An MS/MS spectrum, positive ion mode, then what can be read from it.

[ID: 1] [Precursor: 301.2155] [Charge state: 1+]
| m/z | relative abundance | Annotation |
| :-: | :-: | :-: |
| 301.2156 | 1.00 | C20H29O2+ (precursor) |
| 283.2054 | 0.04 |  |
| 283.1754 | 0.04 |  |
| 272.1457 | 0.04 |  |
| 256.2150 | 0.13 |  |
| 256.1163 | 0.07 |  |
| 255.2106 | 0.65 | C19H27+ (CH2O2 lost) |
| 255.1127 | 0.41 |  |
| 241.0967 | 0.03 |  |
| 227.1184 | 0.04 |  |
| 225.0780 | 0.03 |  |
| 217.1237 | 0.03 |  |
| 213.1631 | 0.04 | C16H21+ (C4H8O2 lost) |
| 200.1525 | 0.04 |  |
| 199.1483 | 0.20 | C15H19+ (C5H10O2 lost) |
| 193.1226 | 0.07 | C12H17O2+ (C8H12 lost) |
| 185.1331 | 0.06 | C14H17+ (C6H12O2 lost) |
| 174.1352 | 0.03 |  |
| 173.1330 | 0.48 | C13H17+ (C7H12O2 lost) |
| 161.1319 | 0.05 | C12H17+ (C8H12O2 lost) |
| 159.1171 | 0.12 | C12H15+ (C8H14O2 lost) |
| 147.1168 | 0.18 | C11H15+ (C9H14O2 lost) |
| 143.0859 | 0.04 | C11H11+ (C9H18O2 lost) |
| 135.1168 | 0.06 | C10H15+ (C10H14O2 lost) |
| 133.1011 | 0.42 | C10H13+ (C10H16O2 lost) |
| 133.0859 | 0.11 |  |
| 131.0855 | 0.07 | C10H11+ (C10H18O2 lost) |
| 123.1168 | 0.28 | C9H15+ (C11H14O2 lost) |
| 121.1012 | 0.06 | C9H13+ (C11H16O2 lost) |
| 109.1014 | 0.33 | C8H13+ (C12H16O2 lost) |
| 107.0856 | 0.04 | C8H11+ (C12H18O2 lost) |
| 95.0856 | 0.12 | C7H11+ |
| 93.0700 | 0.04 |  |
| 92.9398 | 0.03 |  |
| 89.0599 | 0.20 |  |
| 84.1047 | 0.03 |  |
Annotation: [M+H]+ of C20H28O2. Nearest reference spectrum dehydroabietic acid, CC(C)c1ccc2c(c1)CCC1C(C)(C(=O)O)CCCC21C; the fit is partial, so an isomer is as likely. Compound class: Lipids and lipid-like molecules / Prenol lipids. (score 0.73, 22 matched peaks). Observed at 354 s.

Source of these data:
Species: Rattus norvegicus
Instrument: Q Exactive
Material: feces
Title: ONR RatStudy
Tags: Sleep Deprivation
